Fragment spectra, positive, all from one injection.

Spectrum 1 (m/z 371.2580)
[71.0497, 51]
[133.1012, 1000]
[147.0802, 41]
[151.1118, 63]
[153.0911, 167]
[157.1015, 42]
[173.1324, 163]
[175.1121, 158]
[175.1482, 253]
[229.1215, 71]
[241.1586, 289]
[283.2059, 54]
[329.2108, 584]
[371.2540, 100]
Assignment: The ion is C24H35O3+. RT = 630 s.
Peaks: 283.2059 C20H27O+ (loss of C4H8O2); 241.1586 C17H21O+ (loss of C7H14O2); 175.1482 C13H19+ (loss of C11H16O3); 175.1121 C12H15O+ (loss of C12H20O2); 173.1324 C13H17+ (loss of C11H18O3); 157.1015 C12H13+; 153.0911 C9H13O2+; 151.1118 C10H15O+; 147.0802 C10H11O+; 133.1012 C10H13+; 71.0497 C4H7O+

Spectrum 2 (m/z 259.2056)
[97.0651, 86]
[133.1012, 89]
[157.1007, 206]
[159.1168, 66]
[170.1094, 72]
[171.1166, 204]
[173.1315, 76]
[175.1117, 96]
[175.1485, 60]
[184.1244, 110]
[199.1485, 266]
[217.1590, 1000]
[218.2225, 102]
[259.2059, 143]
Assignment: The ion is C18H27O+. RT = 630 s.
Peaks: 259.2059 precursor; 217.1590 C15H21O+ (loss of C3H6); 199.1485 C15H19+ (loss of C3H8O); 184.1244 C14H16+•; 175.1485 C13H19+ (loss of C5H8O); 175.1117 C12H15O+ (loss of C6H12); 171.1166 C13H15+ (loss of C5H12O); 159.1168 C12H15+ (loss of C6H12O); 157.1007 C12H13+ (loss of C6H14O); 133.1012 C10H13+ (loss of C8H14O); 97.0651 C6H9O+ (loss of C12H18)

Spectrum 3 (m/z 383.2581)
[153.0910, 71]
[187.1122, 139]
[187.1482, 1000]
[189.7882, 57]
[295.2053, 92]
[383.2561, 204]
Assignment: The ion is C25H35O3+. RT = 637 s.
Peaks: 383.2561 precursor; 187.1482 C14H19+ (loss of C11H16O3); 187.1122 C13H15O+ (loss of C12H20O2); 153.0910 C9H13O2+

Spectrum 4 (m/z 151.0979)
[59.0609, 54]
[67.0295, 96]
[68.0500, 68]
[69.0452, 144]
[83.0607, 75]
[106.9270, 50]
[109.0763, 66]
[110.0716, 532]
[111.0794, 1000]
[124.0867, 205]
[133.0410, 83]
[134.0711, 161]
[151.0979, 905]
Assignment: The ion is C7H11N4+. RT = 664 s.
Peaks: 151.0979 precursor; 134.0711 C7H8N3+ (loss of NH3); 124.0867 C6H10N3+ (loss of HCN); 110.0716 C5H8N3+ (loss of C2H3N); 109.0763 C6H9N2+ (loss of CH2N2); 83.0607 C4H7N2+ (loss of C3H4N2); 69.0452 C3H5N2+ (loss of C4H6N2); 68.0500 C4H6N+ (loss of C3H5N3); 67.0295 C3H3N2+ (loss of C4H8N2); 59.0609 C2H7N2+ (loss of C5H4N2)

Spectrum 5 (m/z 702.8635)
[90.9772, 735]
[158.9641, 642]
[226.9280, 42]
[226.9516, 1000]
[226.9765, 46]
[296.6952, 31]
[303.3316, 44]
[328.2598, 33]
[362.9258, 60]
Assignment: No annotation. RT = 755 s

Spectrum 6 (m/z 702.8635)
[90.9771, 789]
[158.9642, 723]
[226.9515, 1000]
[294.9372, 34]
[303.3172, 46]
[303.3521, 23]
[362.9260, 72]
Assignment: No confident match or formula. RT = 810 s

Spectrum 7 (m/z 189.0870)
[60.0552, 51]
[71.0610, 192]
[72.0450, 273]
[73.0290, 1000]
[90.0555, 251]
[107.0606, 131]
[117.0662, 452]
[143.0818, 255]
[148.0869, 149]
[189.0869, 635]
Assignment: The ion is C7H13N2O4+. RT = 836 s.
Peaks: 189.0869 precursor; 143.0818 C6H11N2O2+ (loss of CH2O2); 117.0662 C4H9N2O2+ (loss of C3H4O2); 107.0606 C6H7N2+ (loss of CH6O4); 90.0555 C3H8NO2+ (loss of C4H5NO2); 73.0290 C3H5O2+ (loss of C4H8N2O2); 72.0450 C3H6NO+ (loss of C4H7NO3); 71.0610 C3H7N2+ (loss of C4H6O4)

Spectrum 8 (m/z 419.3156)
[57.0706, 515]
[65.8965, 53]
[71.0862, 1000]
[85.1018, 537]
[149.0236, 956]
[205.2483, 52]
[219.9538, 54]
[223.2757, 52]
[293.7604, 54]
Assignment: Formula only (level 4): C26H42O4, [M+H]+. RT = 901 s.
Peaks: 149.0236 C8H5O3+; 85.1018 C6H13+; 71.0862 C5H11+; 57.0706 C4H9+

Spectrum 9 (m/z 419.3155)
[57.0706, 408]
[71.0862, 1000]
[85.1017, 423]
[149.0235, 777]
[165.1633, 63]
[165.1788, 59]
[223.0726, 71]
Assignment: Formula only (level 4): C26H42O4, [M+H]+. RT = 923 s.
Peaks: 165.1633 C12H21+; 149.0235 C8H5O3+; 85.1017 C6H13+; 71.0862 C5H11+; 57.0706 C4H9+

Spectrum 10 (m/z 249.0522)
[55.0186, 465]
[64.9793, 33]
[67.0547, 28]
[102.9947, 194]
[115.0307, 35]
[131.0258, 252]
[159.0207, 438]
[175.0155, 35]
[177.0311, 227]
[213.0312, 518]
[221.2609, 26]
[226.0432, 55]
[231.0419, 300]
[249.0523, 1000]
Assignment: Tentative composition C9H14O6P+. RT = 944 s.
Peaks: 249.0523 precursor; 231.0419 C9H12O5P+ (loss of H2O); 213.0312 C9H10O4P+ (loss of 2 H2O); 177.0311 C6H10O4P+ (loss of C3H4O2); 175.0155 C6H8O4P+ (loss of C3H6O2); 159.0207 C6H8O3P+ (loss of C3H6O3); 67.0547 C5H7+ (loss of C4H7O6P); 55.0186 C3H3O+ (loss of C6H11O5P)
Ranked candidates for C9H15O7P [M+H-H2O]+: 0.30 3-[bis(2-carboxyethyl)phosphoryl]propanoic acid, O=C(O)CCP(=O)(CCC(=O)O)CCC(=O)O; 0.70 none of these

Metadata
MS platform: Q Exactive HF
Run details: run type: blank
Title: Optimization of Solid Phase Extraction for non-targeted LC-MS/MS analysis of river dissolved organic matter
